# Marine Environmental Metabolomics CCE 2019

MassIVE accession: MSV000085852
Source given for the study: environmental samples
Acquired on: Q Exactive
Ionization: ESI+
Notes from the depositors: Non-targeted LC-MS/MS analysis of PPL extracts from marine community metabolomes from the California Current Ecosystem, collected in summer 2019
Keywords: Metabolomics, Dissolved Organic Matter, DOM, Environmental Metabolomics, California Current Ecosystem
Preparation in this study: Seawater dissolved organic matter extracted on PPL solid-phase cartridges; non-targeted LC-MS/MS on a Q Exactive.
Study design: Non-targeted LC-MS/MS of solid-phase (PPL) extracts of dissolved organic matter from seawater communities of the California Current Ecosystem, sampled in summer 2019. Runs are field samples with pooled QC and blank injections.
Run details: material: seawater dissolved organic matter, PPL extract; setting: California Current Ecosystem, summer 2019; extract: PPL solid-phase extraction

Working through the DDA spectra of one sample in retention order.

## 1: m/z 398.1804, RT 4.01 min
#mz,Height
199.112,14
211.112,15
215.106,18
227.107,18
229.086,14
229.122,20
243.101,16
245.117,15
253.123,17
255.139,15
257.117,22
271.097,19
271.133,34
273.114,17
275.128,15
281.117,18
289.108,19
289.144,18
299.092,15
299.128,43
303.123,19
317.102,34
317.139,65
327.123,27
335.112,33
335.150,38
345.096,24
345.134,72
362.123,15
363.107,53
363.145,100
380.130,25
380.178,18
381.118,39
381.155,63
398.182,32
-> Likely formula C19H24O8 ([M+NH4]+, ion C19H28NO8+).
Assigned peaks: m/z 199.112 C14H15O+ | m/z 211.112 C15H15O+ | m/z 229.122 C15H17O2+ | m/z 245.117 C15H17O3+ | m/z 253.123 C17H17O2+ | m/z 255.139 C17H19O2+ | m/z 257.117 C16H17O3+ | m/z 271.097 C16H15O4+ | m/z 271.133 C17H19O3+ | m/z 273.114 C16H17O4+ | m/z 275.128 C16H19O4+ | m/z 281.117 C18H17O3+ | m/z 289.108 C16H17O5+ | m/z 289.144 C17H21O4+ | m/z 299.092 C17H15O5+ loss of C2H13NO3 | m/z 299.128 C18H19O4+ loss of CH9NO4 | m/z 303.123 C17H19O5+ loss of C2H9NO3 | m/z 317.102 C17H17O6+ loss of C2H11NO2 | m/z 317.139 C18H21O5+ loss of CH7NO3 | m/z 327.123 C19H19O5+ loss of H9NO3 | m/z 335.112 C17H19O7+ loss of C2H9NO | m/z 335.150 C18H23O6+ loss of CH5NO2 | m/z 345.134 C19H21O6+ loss of 2 H2O + NH3 | m/z 363.145 C19H23O7+ loss of H2O + NH3 | m/z 381.155 C19H25O8+ loss of NH3 | m/z 398.182 precursor

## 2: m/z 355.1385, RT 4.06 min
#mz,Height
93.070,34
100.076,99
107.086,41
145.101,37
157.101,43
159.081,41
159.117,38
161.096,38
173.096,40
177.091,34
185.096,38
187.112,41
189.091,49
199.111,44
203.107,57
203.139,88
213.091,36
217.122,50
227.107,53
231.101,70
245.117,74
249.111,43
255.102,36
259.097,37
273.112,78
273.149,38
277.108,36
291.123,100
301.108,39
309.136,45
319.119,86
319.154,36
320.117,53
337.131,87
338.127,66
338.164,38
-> Likely formula C17H22O8 ([M+H]+, ion C17H23O8+).
Assigned peaks: m/z 93.070 C7H9+ | m/z 107.086 C8H11+ | m/z 157.101 C12H13+ | m/z 159.081 C11H11O+ | m/z 159.117 C12H15+ | m/z 161.096 C11H13O+ | m/z 177.091 C11H13O2+ | m/z 185.096 C13H13O+ | m/z 187.112 C13H15O+ | m/z 189.091 C12H13O2+ | m/z 199.111 C14H15O+ | m/z 203.107 C13H15O2+ | m/z 213.091 C14H13O2+ | m/z 217.122 C14H17O2+ | m/z 227.107 C15H15O2+ | m/z 231.101 C14H15O3+ | m/z 245.117 C15H17O3+ | m/z 255.102 C16H15O3+ | m/z 259.097 C15H15O4+ loss of C2H8O4 | m/z 273.112 C16H17O4+ loss of CH6O4 | m/z 277.108 C15H17O5+ loss of C2H6O3 | m/z 291.123 C16H19O5+ loss of CH2O2 + H2O | m/z 301.108 C17H17O5+ loss of 3 H2O | m/z 319.119 C17H19O6+ loss of 2 H2O

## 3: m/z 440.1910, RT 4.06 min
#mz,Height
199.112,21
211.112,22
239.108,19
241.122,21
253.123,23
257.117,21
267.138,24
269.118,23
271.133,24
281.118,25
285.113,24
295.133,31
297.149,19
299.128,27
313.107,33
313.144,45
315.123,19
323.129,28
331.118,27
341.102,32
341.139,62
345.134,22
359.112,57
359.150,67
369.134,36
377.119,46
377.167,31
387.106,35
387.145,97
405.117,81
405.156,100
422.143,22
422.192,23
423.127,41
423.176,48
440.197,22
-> Likely formula C21H26O9 ([M+NH4]+, ion C21H30NO9+).
Assigned peaks: m/z 199.112 C14H15O+ | m/z 211.112 C15H15O+ | m/z 239.108 C16H15O2+ | m/z 257.117 C16H17O3+ | m/z 267.138 C18H19O2+ | m/z 271.133 C17H19O3+ | m/z 281.118 C18H17O3+ | m/z 295.133 C19H19O3+ | m/z 297.149 C19H21O3+ | m/z 299.128 C18H19O4+ | m/z 313.107 C18H17O5+ | m/z 313.144 C19H21O4+ | m/z 315.123 C18H19O5+ | m/z 323.129 C20H19O4+ | m/z 331.118 C18H19O6+ | m/z 341.102 C19H17O6+ loss of C2H13NO3 | m/z 341.139 C20H21O5+ loss of CH9NO4 | m/z 345.134 C19H21O6+ loss of C2H9NO3 | m/z 359.112 C19H19O7+ loss of C2H11NO2 | m/z 359.150 C20H23O6+ loss of CH7NO3 | m/z 369.134 C21H21O6+ loss of H9NO3 | m/z 387.145 C21H23O7+ loss of 2 H2O + NH3 | m/z 405.156 C21H25O8+ loss of H2O + NH3 | m/z 440.197 precursor

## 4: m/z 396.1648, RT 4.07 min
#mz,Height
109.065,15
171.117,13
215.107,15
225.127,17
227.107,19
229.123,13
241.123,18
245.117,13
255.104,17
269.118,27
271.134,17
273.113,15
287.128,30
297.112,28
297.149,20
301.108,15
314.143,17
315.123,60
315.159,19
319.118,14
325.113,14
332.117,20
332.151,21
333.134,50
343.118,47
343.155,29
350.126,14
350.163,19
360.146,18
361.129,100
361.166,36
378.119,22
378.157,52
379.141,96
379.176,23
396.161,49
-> Ion formula C19H26NO8+; adduct and structure open.
Assigned peaks: m/z 109.065 C7H9O+ | m/z 171.117 C13H15+ | m/z 215.107 C14H15O2+ | m/z 225.127 C16H17O+ | m/z 227.107 C15H15O2+ | m/z 229.123 C15H17O2+ | m/z 241.123 C16H17O2+ | m/z 269.118 C17H17O3+ | m/z 271.134 C17H19O3+ | m/z 273.113 C16H17O4+ | m/z 287.128 C17H19O4+ | m/z 297.112 C18H17O4+ loss of CH9NO4 | m/z 301.108 C17H17O5+ loss of C2H9NO3 | m/z 315.123 C18H19O5+ loss of CH7NO3 | m/z 319.118 C17H19O6+ loss of C2H7NO2 | m/z 332.151 C18H22NO5+ loss of CH2O2 + H2O | m/z 333.134 C18H21O6+ loss of CH5NO2 | m/z 343.118 C19H19O6+ loss of 2 H2O + NH3 | m/z 360.146 C19H22NO6+ loss of 2 H2O | m/z 361.129 C19H21O7+ loss of H2O + NH3 | m/z 378.157 C19H24NO7+ loss of H2O | m/z 379.141 C19H23O8+ loss of NH3

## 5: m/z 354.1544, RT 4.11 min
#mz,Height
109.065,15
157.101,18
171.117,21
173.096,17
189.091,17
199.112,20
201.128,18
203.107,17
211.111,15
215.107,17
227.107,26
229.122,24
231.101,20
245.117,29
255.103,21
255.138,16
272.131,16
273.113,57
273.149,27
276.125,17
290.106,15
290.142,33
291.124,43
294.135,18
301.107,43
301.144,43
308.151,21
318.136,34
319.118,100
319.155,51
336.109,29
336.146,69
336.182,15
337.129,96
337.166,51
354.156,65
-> Ion formula C17H24NO7+; adduct and structure open.
Assigned peaks: m/z 109.065 C7H9O+ | m/z 157.101 C12H13+ | m/z 171.117 C13H15+ | m/z 189.091 C12H13O2+ | m/z 199.112 C14H15O+ | m/z 201.128 C14H17O+ | m/z 203.107 C13H15O2+ | m/z 215.107 C14H15O2+ | m/z 227.107 C15H15O2+ | m/z 229.122 C15H17O2+ | m/z 255.103 C16H15O3+ loss of CH9NO4 | m/z 273.113 C16H17O4+ loss of CH7NO3 | m/z 276.125 C15H18NO4+ loss of C2H6O3 | m/z 291.124 C16H19O5+ loss of CH5NO2 | m/z 294.135 C15H20NO5+ loss of C2H4O2 | m/z 301.107 C17H17O5+ loss of 2 H2O + NH3 | m/z 308.151 C16H22NO5+ loss of CH2O2 | m/z 319.118 C17H19O6+ loss of H2O + NH3 | m/z 336.146 C17H22NO6+ loss of H2O | m/z 337.129 C17H21O7+ loss of NH3 | m/z 354.156 precursor

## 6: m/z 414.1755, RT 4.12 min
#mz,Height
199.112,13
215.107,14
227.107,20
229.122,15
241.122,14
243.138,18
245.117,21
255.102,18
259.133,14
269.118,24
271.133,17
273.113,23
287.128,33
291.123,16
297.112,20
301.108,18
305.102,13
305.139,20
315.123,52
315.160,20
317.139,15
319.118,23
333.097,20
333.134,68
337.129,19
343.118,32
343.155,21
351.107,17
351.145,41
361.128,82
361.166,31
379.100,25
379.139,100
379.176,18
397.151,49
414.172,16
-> Likely formula C19H24O9 ([M+NH4]+, ion C19H28NO9+).
Assigned peaks: m/z 199.112 C14H15O+ | m/z 215.107 C14H15O2+ | m/z 227.107 C15H15O2+ | m/z 243.138 C16H19O2+ | m/z 255.102 C16H15O3+ | m/z 259.133 C16H19O3+ | m/z 269.118 C17H17O3+ | m/z 271.133 C17H19O3+ | m/z 273.113 C16H17O4+ | m/z 287.128 C17H19O4+ | m/z 291.123 C16H19O5+ | m/z 297.112 C18H17O4+ | m/z 301.108 C17H17O5+ | m/z 305.102 C16H17O6+ | m/z 305.139 C17H21O5+ | m/z 315.123 C18H19O5+ loss of CH9NO4 | m/z 317.139 C18H21O5+ loss of CH7NO4 | m/z 319.118 C17H19O6+ loss of C2H9NO3 | m/z 333.097 C17H17O7+ loss of C2H11NO2 | m/z 333.134 C18H21O6+ loss of CH7NO3 | m/z 337.129 C17H21O7+ loss of C2H7NO2 | m/z 343.118 C19H19O6+ loss of H9NO3 | m/z 351.145 C18H23O7+ loss of CH5NO2 | m/z 361.128 C19H21O7+ loss of 2 H2O + NH3 | m/z 379.139 C19H23O8+ loss of H2O + NH3 | m/z 397.151 C19H25O9+ loss of NH3

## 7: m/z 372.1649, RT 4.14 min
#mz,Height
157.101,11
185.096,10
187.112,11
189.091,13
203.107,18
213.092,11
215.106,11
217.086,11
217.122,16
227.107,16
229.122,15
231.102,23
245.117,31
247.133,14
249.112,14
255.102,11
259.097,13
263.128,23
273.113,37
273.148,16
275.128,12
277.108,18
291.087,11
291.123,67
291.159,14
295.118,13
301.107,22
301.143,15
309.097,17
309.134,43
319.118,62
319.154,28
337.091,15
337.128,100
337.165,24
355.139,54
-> Likely formula C17H22O8 ([M+NH4]+, ion C17H26NO8+).
Assigned peaks: m/z 157.101 C12H13+ | m/z 185.096 C13H13O+ | m/z 187.112 C13H15O+ | m/z 189.091 C12H13O2+ | m/z 203.107 C13H15O2+ | m/z 213.092 C14H13O2+ | m/z 217.122 C14H17O2+ | m/z 227.107 C15H15O2+ | m/z 231.102 C14H15O3+ | m/z 245.117 C15H17O3+ | m/z 247.133 C15H19O3+ | m/z 249.112 C14H17O4+ | m/z 255.102 C16H15O3+ | m/z 259.097 C15H15O4+ | m/z 263.128 C15H19O4+ | m/z 273.113 C16H17O4+ loss of CH9NO4 | m/z 275.128 C16H19O4+ loss of CH7NO4 | m/z 277.108 C15H17O5+ loss of C2H9NO3 | m/z 291.087 C15H15O6+ loss of C2H11NO2 | m/z 291.123 C16H19O5+ loss of CH7NO3 | m/z 295.118 C15H19O6+ loss of C2H7NO2 | m/z 301.107 C17H17O5+ loss of H9NO3 | m/z 309.097 C15H17O7+ loss of C2H9NO | m/z 309.134 C16H21O6+ loss of CH5NO2 | m/z 319.118 C17H19O6+ loss of 2 H2O + NH3 | m/z 337.128 C17H21O7+ loss of H2O + NH3 | m/z 355.139 C17H23O8+ loss of NH3

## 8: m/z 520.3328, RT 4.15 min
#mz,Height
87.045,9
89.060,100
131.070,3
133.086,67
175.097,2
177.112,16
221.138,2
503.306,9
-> undecaethylene glycol, C22H46O12, [M+NH4]+, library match (level 2). SMILES C(COCCOCCOCCOCCOCCOCCO)OCCOCCOCCOCCO Isomers are not excluded. Compound class: Organooxygen compounds.
Assigned peaks: m/z 87.045 C4H7O2+ | m/z 89.060 C4H9O2+ (*CCOCCO) | m/z 131.070 C6H11O3+ | m/z 133.086 C6H13O3+ (*CCOCCOCCO) | m/z 175.097 C8H15O4+ | m/z 177.112 C8H17O4+ (*CCOCCOCCOCCO)
